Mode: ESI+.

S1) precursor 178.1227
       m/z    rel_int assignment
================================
  178.1225        999 C11H16NO+ precursor
  119.0493        508 C8H7O+ (C3H9N lost)
   91.0547        111 C7H7+ (C4H9NO lost)
  147.0441         76
  155.9767         46
  120.0527         44
  172.9529         43
  161.0621         31
   98.9855         27
  132.9712         27
Annotation: The ion is C11H16NO+. It comes off at 531 s.

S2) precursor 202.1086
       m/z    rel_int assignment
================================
  161.0821        999 C8H9N4+ (C2H3N lost)
  202.1118        320
  124.0871        194 C6H10N3+ (C4H2N2 lost)
  179.0927        170
  120.0559        135 C6H6N3+ (C4H6N2 lost)
  162.0898         94
  136.0869         79 C7H10N3+ (C3H2N2 lost)
  135.0665         75 C6H7N4+ (C4H5N lost)
  163.0980         68 C8H11N4+ (C2HN lost)
  134.0729         59
Annotation: The ion is C10H12N5+. It comes off at 458 s.

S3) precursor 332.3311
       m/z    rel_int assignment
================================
  332.3309        999 C23H42N+ precursor
   91.0547        441    C7H7+
  240.2685        235 C16H34N+ (C7H8 lost)
  149.0596         68
  241.2717         52
  119.0857         42   C9H11+
   92.0580         35
Annotation: The ion is C23H42N+. Likely class: Benzene and substituted derivatives. It comes off at 456 s.

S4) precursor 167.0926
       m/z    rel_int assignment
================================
  125.0824        999 C5H9N4+ (C2H2O lost)
  124.0871        251 C6H10N3+ (HNCO lost)
  167.0923        151 C7H11N4O+ precursor
  109.0764         94 C6H9N2+ (CH2N2O lost)
  150.1026         82
  141.0546         74
  126.0864         48
  150.0661         45 C7H8N3O+ (NH3 lost)
  126.1026         44
  122.0715         44 C6H8N3+ (CH3NO lost)
Annotation: The ion is C7H11N4O+. Likely class: Organonitrogen compounds. It comes off at 446 s.

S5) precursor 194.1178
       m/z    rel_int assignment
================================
  194.1176        999 C11H16NO2+ precursor
  135.0441        543 C8H7O2+ (C3H9N lost)
   89.0602         76
  170.9730         55
  136.0475         53
  107.0497         34 C7H7O+ (C4H9NO lost)
  141.9704         31
  142.9783         26
Annotation: The ion is C11H16NO2+. It comes off at 518 s.

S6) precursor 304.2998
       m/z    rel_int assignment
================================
  304.2996        999 C21H38N+ precursor
   91.0547        466    C7H7+
  212.2371        275 C14H30N+ (C7H8 lost)
  213.2405         43
   92.0579         35
Annotation: The ion is C21H38N+. Likely class: Benzene and substituted derivatives. It comes off at 451 s.

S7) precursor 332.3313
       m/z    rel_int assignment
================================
  332.3308        999 C23H42N+ precursor
   91.0547        408    C7H7+
  240.2684        230 C16H34N+ (C7H8 lost)
  149.0596         57
  241.2716         48
  119.0857         35   C9H11+
   92.0581         34
Annotation: The ion is C23H42N+. Likely class: Benzene and substituted derivatives. It comes off at 450 s.

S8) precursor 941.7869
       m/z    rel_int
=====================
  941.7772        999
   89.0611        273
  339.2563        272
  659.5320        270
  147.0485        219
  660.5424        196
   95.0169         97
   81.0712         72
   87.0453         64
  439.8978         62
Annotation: No annotation. It comes off at 453 s.

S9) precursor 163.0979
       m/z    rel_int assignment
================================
   81.0453        999 C4H5N2+ (C4H6N2 lost)
  163.0977        930 C8H11N4+ precursor
  123.0794        922
   82.0531        866
  122.0716        643 C6H8N3+ (C2H3N lost)
   83.0246        442
  124.0875        354 C6H10N3+ (C2HN lost)
  105.0339        272
  140.0818        256
   83.0610        169 C4H7N2+ (C4H4N2 lost)
Annotation: The ion is C8H11N4+. It comes off at 442 s.

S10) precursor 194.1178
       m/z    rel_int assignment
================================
  194.1175        999 C11H16NO2+ precursor
  135.0441        506 C8H7O2+ (C3H9N lost)
  170.9730        200
   89.0602        164
  141.9704        113
  142.9784         89
  136.0476         60
  188.9275         58
  133.0862         57
  107.0507         49
Annotation: The ion is C11H16NO2+. It comes off at 508 s.

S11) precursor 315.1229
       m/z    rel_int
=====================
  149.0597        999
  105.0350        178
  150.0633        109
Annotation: Not annotated. It comes off at 507 s.

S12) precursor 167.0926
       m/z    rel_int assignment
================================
  125.0824        999 C5H9N4+ (C2H2O lost)
  124.0871        190 C6H10N3+ (HNCO lost)
  167.0922        143 C7H11N4O+ precursor
  150.1024         81
  141.0547         75
  109.0764         74 C6H9N2+ (CH2N2O lost)
  126.0862         54
  126.1026         50
  122.0716         41 C6H8N3+ (CH3NO lost)
  111.0920         40 C6H11N2+ (CN2O lost)
Annotation: The ion is C7H11N4O+. Likely class: Organonitrogen compounds. It comes off at 452 s.

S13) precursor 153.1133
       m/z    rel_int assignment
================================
  112.0873        999 C5H10N3+ (C2H3N lost)
  153.1133        550 C7H13N4+ precursor
  111.0919        339 C6H11N2+ (CH2N2 lost)
  136.0869        315 C7H10N3+ (NH3 lost)
  110.0716        196 C5H8N3+ (C2H5N lost)
   95.0608        173 C5H7N2+ (C2H6N2 lost)
  112.0510        143
  109.0763        129 C6H9N2+ (CH4N2 lost)
  111.0801        119
   85.0766        112 C4H9N2+ (C3H4N2 lost)
Annotation: The ion is C7H13N4+. It comes off at 455 s.

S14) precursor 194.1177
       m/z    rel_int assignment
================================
  194.1175        999 C11H16NO2+ precursor
  135.0441        495 C8H7O2+ (C3H9N lost)
   89.0602         81
  170.9730         63
  136.0472         46
  141.9701         34
  107.0497         34 C7H7O+ (C4H9NO lost)
  142.9781         31
  172.9529         20
  133.0861         19
Annotation: The ion is C11H16NO2+. It comes off at 524 s.

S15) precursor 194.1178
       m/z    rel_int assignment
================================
  194.1175        999 C11H16NO2+ precursor
  135.0441        492 C8H7O2+ (C3H9N lost)
   89.0602        117
  170.9754         79
  136.0474         51
  133.0861         39
  107.0495         37 C7H7O+ (C4H9NO lost)
  142.9783         33
  141.9721         33
  172.9796         20
Annotation: The ion is C11H16NO2+. It comes off at 540 s.

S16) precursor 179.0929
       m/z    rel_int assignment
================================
  137.0822        999 C6H9N4+ (C2H2O lost)
  179.0928        265 C8H11N4O+ precursor
   95.0609        235 C5H7N2+ (C3H4N2O lost)
   99.0557        179 C4H7N2O+ (C4H4N2 lost)
   97.0401        122 C4H5N2O+ (C4H6N2 lost)
  138.1022         90
  110.0716         79 C5H8N3+ (C3H3NO lost)
  138.0866         69
  136.0869         64 C7H10N3+ (HNCO lost)
   97.0765         56 C5H9N2+ (C3H2N2O lost)
Annotation: The ion is C8H11N4O+. It comes off at 447 s.

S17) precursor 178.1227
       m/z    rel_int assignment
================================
  178.1225        999 C11H16NO+ precursor
  119.0493        497 C8H7O+ (C3H9N lost)
   91.0547        133 C7H7+ (C4H9NO lost)
  120.0529         57
  172.9525         49
  147.0439         44
  155.9748         40
   98.9856         28
  174.9867         26
  105.0349         25
Annotation: The ion is C11H16NO+. It comes off at 525 s.

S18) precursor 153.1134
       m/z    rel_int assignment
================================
  112.0873        999 C5H10N3+ (C2H3N lost)
  153.1133        500 C7H13N4+ precursor
  111.0919        332 C6H11N2+ (CH2N2 lost)
  136.0869        263 C7H10N3+ (NH3 lost)
  110.0716        184 C5H8N3+ (C2H5N lost)
   95.0608        172 C5H7N2+ (C2H6N2 lost)
  112.0509        129
  109.0764        109 C6H9N2+ (CH4N2 lost)
   85.0766        101 C4H9N2+ (C3H4N2 lost)
  111.0804         88
Annotation: The ion is C7H13N4+. It comes off at 449 s.

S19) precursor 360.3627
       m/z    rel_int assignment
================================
  360.3622        999 C25H46N+ precursor
   91.0547        392    C7H7+
  268.2996        231 C18H38N+ (C7H8 lost)
  119.0857        209   C9H11+
  269.3030         54
   92.0580         30
  240.2683         27 C16H34N+ (C9H12 lost)
  120.0890         21
  136.1120         12
Annotation: The ion is C25H46N+. Likely class: Benzene and substituted derivatives. It comes off at 444 s.

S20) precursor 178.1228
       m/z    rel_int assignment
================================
  178.1225        999 C11H16NO+ precursor
  119.0493        473 C8H7O+ (C3H9N lost)
   91.0547        128 C7H7+ (C4H9NO lost)
  147.0440         53
  120.0526         48
  172.9528         36
  155.9768         25
  121.0664         22
  161.0621         22
  174.9870         21
Annotation: The ion is C11H16NO+. It comes off at 519 s.

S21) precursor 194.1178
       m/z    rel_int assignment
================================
  194.1175        999 C11H16NO2+ precursor
  135.0441        532 C8H7O2+ (C3H9N lost)
   89.0602        172
  170.9730        172
  141.9703         80
  142.9782         59
  107.0506         51
  136.0476         50
  133.0858         42
  188.9246         41
Annotation: The ion is C11H16NO2+. It comes off at 497 s.

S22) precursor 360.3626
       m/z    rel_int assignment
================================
  360.3622        999 C25H46N+ precursor
   91.0547        501    C7H7+
  268.2995        277 C18H38N+ (C7H8 lost)
  119.0857        108   C9H11+
  269.3029         65
   92.0579         40
Annotation: The ion is C25H46N+. Likely class: Benzene and substituted derivatives. It comes off at 450 s.

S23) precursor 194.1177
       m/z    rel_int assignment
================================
  194.1176        999 C11H16NO2+ precursor
  135.0441        516 C8H7O2+ (C3H9N lost)
   89.0602         96
  170.9732         64
  136.0473         55
  107.0496         38 C7H7O+ (C4H9NO lost)
  141.9722         36
  142.9801         31
  172.9526         25
  133.0862         23
Annotation: The ion is C11H16NO2+. It comes off at 529 s.

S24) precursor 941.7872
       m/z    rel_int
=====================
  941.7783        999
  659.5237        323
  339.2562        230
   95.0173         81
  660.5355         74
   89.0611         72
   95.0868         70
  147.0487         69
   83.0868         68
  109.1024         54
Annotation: No annotation. It comes off at 459 s.

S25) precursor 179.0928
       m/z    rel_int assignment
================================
  137.0822        999 C6H9N4+ (C2H2O lost)
   95.0609        224 C5H7N2+ (C3H4N2O lost)
  179.0928        213 C8H11N4O+ precursor
   99.0557        149 C4H7N2O+ (C4H4N2 lost)
   97.0401        108 C4H5N2O+ (C4H6N2 lost)
  110.0716         79 C5H8N3+ (C3H3NO lost)
  138.0863         74
  138.1022         67
  136.0870         66 C7H10N3+ (HNCO lost)
  120.0561         46 C6H6N3+ (C2H5NO lost)
Annotation: The ion is C8H11N4O+. It comes off at 453 s.

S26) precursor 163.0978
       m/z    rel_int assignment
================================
  163.0977        999 C8H11N4+ precursor
   82.0531        861
   81.0453        852 C4H5N2+ (C4H6N2 lost)
  123.0794        839
  122.0716        741 C6H8N3+ (C2H3N lost)
   83.0246        481
  124.0876        321 C6H10N3+ (C2HN lost)
  140.0818        298
  105.0339        265
  124.0507        142
Annotation: The ion is C8H11N4+. It comes off at 454 s.

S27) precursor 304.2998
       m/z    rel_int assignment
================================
  304.2995        999 C21H38N+ precursor
   91.0547        450    C7H7+
  212.2372        253 C14H30N+ (C7H8 lost)
  213.2407         48
   92.0580         34
  136.1116         17
Annotation: The ion is C21H38N+. Likely class: Benzene and substituted derivatives. It comes off at 462 s.

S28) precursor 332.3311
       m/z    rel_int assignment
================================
  332.3307        999 C23H42N+ precursor
   91.0547        413    C7H7+
  240.2683        228 C16H34N+ (C7H8 lost)
  149.0596         58
  241.2714         44
  119.0857         40   C9H11+
   92.0580         32
Annotation: The ion is C23H42N+. Likely class: Benzene and substituted derivatives. It comes off at 462 s.

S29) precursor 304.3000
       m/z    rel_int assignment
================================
  304.2995        999 C21H38N+ precursor
   91.0547        463    C7H7+
  212.2371        262 C14H30N+ (C7H8 lost)
  213.2406         48
   92.0580         36
  136.1120         19 C9H14N+ (C12H24 lost)
Annotation: The ion is C21H38N+. Likely class: Benzene and substituted derivatives. It comes off at 445 s.

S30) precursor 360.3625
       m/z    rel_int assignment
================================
  360.3621        999 C25H46N+ precursor
   91.0547        494    C7H7+
  268.2995        286 C18H38N+ (C7H8 lost)
  269.3028         66
  119.0857         51   C9H11+
   92.0580         42
Annotation: The ion is C25H46N+. Likely class: Benzene and substituted derivatives. It comes off at 456 s.

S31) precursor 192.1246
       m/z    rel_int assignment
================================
  192.1245        999 C9H14N5+ precursor
  110.0716        575 C5H8N3+ (C4H6N2 lost)
  151.0976        506 C7H11N4+ (C2H3N lost)
  135.0442        352
  150.1023        317 C8H12N3+ (CH2N2 lost)
  109.0763        258 C6H9N2+ (C3H5N3 lost)
  175.0978        234 C9H11N4+ (NH3 lost)
  133.0774        217
  112.0874        210 C5H10N3+ (C4H4N2 lost)
  136.0868        187 C7H10N3+ (C2H4N2 lost)
Annotation: The ion is C9H14N5+. It comes off at 447 s.

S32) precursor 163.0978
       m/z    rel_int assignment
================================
  163.0977        999 C8H11N4+ precursor
   81.0453        888 C4H5N2+ (C4H6N2 lost)
   82.0531        859
  123.0795        792
  122.0716        720 C6H8N3+ (C2H3N lost)
   83.0246        442
  124.0875        342 C6H10N3+ (C2HN lost)
  105.0339        287
  140.0819        283
  136.0868        159 C7H10N3+ (HCN lost)
Annotation: The ion is C8H11N4+. It comes off at 448 s.

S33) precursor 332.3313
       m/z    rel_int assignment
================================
  332.3309        999 C23H42N+ precursor
   91.0547        440    C7H7+
  240.2684        250 C16H34N+ (C7H8 lost)
  149.0597         51
  241.2718         49
   92.0580         36
  119.0858         36   C9H11+
Annotation: The ion is C23H42N+. Likely class: Benzene and substituted derivatives. It comes off at 444 s.

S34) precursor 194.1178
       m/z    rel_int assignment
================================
  194.1176        999 C11H16NO2+ precursor
  135.0441        520 C8H7O2+ (C3H9N lost)
   89.0602         91
  170.9731         63
  136.0475         53
  107.0494         42 C7H7O+ (C4H9NO lost)
  141.9704         35
  142.9783         35
  172.9529         18
  188.9243         17
Annotation: The ion is C11H16NO2+. It comes off at 513 s.

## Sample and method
Source given for the study: environmental samples
MS platform: Q-Exactive
Preparation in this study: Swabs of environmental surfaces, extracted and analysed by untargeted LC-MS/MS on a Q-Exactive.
Setting: human habitat
Material: environmental swab
Study: MS Human Habitat Group 2
Keywords: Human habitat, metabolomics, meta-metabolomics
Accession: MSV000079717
